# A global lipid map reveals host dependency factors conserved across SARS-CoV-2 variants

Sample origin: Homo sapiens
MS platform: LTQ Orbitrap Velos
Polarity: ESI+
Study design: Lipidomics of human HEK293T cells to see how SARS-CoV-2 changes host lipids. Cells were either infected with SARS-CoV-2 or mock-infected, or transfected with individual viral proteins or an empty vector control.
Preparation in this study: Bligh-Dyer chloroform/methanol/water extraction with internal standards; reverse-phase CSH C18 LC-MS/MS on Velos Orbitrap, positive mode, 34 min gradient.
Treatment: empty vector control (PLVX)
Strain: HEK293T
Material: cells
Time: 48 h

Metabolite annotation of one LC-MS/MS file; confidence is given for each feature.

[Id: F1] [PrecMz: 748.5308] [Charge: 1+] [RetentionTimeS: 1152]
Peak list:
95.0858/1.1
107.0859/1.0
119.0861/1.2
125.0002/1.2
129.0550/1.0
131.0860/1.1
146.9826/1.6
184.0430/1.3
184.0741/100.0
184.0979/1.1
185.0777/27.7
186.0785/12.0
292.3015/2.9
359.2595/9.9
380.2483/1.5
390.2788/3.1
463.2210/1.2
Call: Main product ions: 359.2595 C23H35O3+, 184.0741 C5H15NO4P+. The ion is C43H75NO7P+. Likely class: Glycerophospholipids. Estimated probability 0.96.

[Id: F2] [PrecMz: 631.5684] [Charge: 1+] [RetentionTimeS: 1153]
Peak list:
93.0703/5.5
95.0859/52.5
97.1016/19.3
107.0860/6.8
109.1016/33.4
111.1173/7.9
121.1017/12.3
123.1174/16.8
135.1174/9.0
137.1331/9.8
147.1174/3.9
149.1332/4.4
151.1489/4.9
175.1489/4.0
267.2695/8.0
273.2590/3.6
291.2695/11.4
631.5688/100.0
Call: Assigned ions: 123.1174 C9H15+, 109.1016 C8H13+, 97.1016 C7H13+, 95.0859 C7H11+. The ion is C41H75O4+. Likely class: Glycerolipids. Estimated probability 0.99.

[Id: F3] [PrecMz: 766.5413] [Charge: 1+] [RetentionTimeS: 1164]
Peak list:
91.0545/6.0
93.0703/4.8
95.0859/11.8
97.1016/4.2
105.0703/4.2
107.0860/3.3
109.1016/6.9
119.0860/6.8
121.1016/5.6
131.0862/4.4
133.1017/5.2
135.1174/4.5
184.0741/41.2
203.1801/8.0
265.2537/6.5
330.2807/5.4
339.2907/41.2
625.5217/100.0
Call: Main product ions: 339.2907 C21H39O3+, 184.0741 C5H15NO4P+, 95.0859 C7H11+. The ion is C43H77NO8P+. Likely class: Glycerophospholipids. Estimated probability 1.00.

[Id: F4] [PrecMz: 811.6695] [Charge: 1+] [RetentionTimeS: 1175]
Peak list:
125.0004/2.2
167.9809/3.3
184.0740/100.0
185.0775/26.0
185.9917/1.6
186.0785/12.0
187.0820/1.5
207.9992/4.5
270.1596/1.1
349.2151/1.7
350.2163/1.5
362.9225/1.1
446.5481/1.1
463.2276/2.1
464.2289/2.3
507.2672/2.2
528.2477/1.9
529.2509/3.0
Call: SM 42:3;O2, C47H91N2O6P, [M+H]+; sphingomyelin by its class-specific fragments.

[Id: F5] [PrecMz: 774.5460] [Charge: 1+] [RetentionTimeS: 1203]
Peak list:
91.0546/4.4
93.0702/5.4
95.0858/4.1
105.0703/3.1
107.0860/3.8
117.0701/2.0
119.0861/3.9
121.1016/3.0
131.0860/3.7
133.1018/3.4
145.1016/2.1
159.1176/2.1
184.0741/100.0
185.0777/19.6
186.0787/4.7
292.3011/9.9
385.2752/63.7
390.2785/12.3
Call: Fragments: 390.2785 C20H41NO4P+, 385.2752 C25H37O3+, 292.3011 C20H38N+, 184.0741 C5H15NO4P+, 93.0702 C7H9+, 91.0546 C7H7+. The ion is C45H77NO7P+. Likely class: Glycerophospholipids. Estimated probability 0.99.

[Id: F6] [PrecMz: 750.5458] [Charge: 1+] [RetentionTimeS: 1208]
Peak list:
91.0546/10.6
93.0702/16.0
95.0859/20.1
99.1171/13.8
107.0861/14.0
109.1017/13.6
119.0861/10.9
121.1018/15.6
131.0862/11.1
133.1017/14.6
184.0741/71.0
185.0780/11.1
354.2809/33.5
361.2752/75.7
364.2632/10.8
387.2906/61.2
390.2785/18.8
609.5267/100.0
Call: Fragments: 390.2785 C20H41NO4P+, 387.2906 C25H39O3+, 361.2752 C23H37O3+, 354.2809 C24H36NO+, 184.0741 C5H15NO4P+, 95.0859 C7H11+. The ion is C43H77NO7P+. Likely class: Glycerophospholipids. Estimated probability 0.99.

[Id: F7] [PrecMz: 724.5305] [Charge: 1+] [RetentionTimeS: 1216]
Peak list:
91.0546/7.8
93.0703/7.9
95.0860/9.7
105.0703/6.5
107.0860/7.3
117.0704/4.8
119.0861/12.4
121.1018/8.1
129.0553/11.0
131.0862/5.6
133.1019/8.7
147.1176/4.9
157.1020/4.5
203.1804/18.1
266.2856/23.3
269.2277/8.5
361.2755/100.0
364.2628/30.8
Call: Fragment formulas: 364.2628 C18H39NO4P+, 361.2755 C23H37O3+, 266.2856 C18H36N+. The ion is C41H75NO7P+. Likely class: Glycerophospholipids. Estimated probability 1.00.

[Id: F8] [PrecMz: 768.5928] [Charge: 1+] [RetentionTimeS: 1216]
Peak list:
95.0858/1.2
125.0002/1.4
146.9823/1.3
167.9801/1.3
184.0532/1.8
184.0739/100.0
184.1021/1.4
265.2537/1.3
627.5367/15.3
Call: Peaks explained: 627.5367 C41H71O4+, 184.0739 C5H15NO4P+. Level 3: PC O-36:4 | C44H82NO7P | [M+H]+.

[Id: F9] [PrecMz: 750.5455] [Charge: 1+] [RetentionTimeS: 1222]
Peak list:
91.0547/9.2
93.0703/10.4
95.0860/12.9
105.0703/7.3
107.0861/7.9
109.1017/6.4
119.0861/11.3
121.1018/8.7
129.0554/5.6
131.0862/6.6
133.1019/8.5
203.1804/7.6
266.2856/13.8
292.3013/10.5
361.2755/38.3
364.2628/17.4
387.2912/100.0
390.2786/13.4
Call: Assigned ions: 390.2786 C20H41NO4P+, 387.2912 C25H39O3+, 364.2628 C18H39NO4P+, 361.2755 C23H37O3+, 266.2856 C18H36N+, 95.0860 C7H11+. The ion is C43H77NO7P+. Likely class: Glycerophospholipids. Estimated probability 1.00.

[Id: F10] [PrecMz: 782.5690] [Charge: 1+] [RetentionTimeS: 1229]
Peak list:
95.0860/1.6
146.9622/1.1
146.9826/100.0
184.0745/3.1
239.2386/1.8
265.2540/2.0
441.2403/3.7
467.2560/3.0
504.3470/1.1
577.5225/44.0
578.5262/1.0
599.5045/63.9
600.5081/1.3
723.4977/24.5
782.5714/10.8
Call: Main product ions: 577.5225 C37H69O4+, 146.9826 C2H5NaO4P+. Lipid PC 34:1 (C42H82NO8P, [M+Na]+); chains and positions are not fixed. Estimated probability 0.97.

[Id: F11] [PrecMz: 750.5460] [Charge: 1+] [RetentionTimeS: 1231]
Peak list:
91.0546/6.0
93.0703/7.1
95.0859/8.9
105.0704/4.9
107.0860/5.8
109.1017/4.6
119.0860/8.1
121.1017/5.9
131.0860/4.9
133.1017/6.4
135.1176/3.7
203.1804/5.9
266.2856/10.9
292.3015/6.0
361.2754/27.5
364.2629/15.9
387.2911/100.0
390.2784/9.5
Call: Peaks explained: 390.2784 C20H41NO4P+, 387.2911 C25H39O3+, 364.2629 C18H39NO4P+, 361.2754 C23H37O3+, 266.2856 C18H36N+, 95.0859 C7H11+. The ion is C43H77NO7P+. Likely class: Glycerophospholipids. Estimated probability 1.00.

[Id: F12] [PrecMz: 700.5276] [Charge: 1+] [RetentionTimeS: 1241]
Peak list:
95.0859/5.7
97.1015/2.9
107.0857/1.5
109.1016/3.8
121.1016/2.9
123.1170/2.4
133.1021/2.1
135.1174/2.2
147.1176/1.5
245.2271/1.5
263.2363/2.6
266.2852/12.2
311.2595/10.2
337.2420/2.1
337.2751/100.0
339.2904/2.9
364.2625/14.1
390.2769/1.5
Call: Peaks explained: 364.2625 C18H39NO4P+, 337.2751 C21H37O3+, 266.2852 C18H36N+, 121.1016 C9H13+, 109.1016 C8H13+, 95.0859 C7H11+. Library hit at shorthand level: PE O-34:3 | C39H74NO7P | [M+H]+. Only the total of carbons and double bonds is known.

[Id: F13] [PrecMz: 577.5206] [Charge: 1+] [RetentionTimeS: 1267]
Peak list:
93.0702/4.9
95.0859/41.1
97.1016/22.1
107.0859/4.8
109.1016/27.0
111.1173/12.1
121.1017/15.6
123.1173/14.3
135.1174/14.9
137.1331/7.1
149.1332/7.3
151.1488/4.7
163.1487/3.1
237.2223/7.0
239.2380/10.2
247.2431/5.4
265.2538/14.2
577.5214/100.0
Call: Fragments: 109.1016 C8H13+, 95.0859 C7H11+. The ion is C37H69O4+. Likely class: Glycerolipids. Estimated probability 1.00.

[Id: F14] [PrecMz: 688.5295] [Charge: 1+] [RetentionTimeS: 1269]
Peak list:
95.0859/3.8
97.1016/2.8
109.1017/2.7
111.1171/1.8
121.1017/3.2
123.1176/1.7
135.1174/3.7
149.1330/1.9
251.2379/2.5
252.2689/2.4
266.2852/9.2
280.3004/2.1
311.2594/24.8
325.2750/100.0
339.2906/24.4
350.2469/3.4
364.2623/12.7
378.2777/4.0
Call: Peaks explained: 325.2750 C20H37O3+, 311.2594 C19H35O3+. C38H75NO7P+; most likely C38H74NO7P as [M+H]+. No structure assigned. Likely class: Glycerophospholipids. Estimated probability 1.00.

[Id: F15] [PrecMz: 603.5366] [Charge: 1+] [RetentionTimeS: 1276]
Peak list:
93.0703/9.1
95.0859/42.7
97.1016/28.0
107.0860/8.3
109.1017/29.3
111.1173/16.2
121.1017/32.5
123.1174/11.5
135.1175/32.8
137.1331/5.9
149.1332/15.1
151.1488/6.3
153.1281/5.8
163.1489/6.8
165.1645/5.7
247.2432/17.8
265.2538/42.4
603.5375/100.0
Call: Assigned ions: 265.2538 C18H33O+, 135.1175 C10H15+, 95.0859 C7H11+. The ion is C39H71O4+. Estimated probability 1.00.

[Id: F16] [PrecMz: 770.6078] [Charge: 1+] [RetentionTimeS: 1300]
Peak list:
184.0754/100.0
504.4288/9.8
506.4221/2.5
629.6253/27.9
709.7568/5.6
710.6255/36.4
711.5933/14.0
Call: [M+H]+ of PC O-36:3, C44H84NO7P (rule-based lipid annotation).

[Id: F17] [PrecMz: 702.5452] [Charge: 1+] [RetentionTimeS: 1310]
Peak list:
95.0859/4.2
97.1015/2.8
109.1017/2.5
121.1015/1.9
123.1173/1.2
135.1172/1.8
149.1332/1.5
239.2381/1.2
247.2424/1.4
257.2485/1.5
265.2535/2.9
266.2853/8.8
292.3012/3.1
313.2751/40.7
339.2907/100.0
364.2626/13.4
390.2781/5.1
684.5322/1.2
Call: Assigned ions: 364.2626 C18H39NO4P+, 339.2907 C21H39O3+, 313.2751 C19H37O3+, 266.2853 C18H36N+. The ion is C39H77NO7P+. Likely class: Glycerophospholipids. Estimated probability 0.99.

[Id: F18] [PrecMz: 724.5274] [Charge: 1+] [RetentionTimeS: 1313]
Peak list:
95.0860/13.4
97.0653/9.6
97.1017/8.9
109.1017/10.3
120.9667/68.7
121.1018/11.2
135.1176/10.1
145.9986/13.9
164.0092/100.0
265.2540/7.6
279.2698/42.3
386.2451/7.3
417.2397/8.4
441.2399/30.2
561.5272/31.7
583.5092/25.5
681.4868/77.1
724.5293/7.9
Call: Main product ions: 681.4868 C37H71NaO7P+, 164.0092 C2H8NNaO4P+. C39H76NNaO7P+; most likely C39H76NO7P as [M+Na]+. No structure assigned. Likely class: Glycerophospholipids. Estimated probability 0.95.

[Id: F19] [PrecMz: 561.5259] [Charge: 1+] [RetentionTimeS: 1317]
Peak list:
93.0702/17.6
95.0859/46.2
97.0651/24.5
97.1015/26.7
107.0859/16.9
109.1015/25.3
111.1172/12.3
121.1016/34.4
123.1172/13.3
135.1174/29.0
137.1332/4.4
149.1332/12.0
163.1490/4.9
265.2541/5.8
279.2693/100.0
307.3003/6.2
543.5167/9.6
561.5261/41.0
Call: Fragment formulas: 279.2693 C19H35O+, 121.1016 C9H13+, 95.0859 C7H11+. Ion formula probably C37H69O3+. Estimated probability 0.87.

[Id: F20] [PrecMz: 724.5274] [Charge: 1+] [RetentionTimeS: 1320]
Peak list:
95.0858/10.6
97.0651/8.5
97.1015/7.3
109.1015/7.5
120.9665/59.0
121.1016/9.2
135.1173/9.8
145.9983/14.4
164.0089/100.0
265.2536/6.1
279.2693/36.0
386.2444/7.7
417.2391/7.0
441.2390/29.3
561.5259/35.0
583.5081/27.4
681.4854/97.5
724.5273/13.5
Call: Main product ions: 681.4854 C37H71NaO7P+, 441.2390 C21H39NaO6P+, 279.2693 C19H35O+, 164.0089 C2H8NNaO4P+. C39H76NNaO7P+; most likely C39H76NO7P as [M+Na]+. No structure assigned. Likely class: Glycerophospholipids. Estimated probability 0.95.
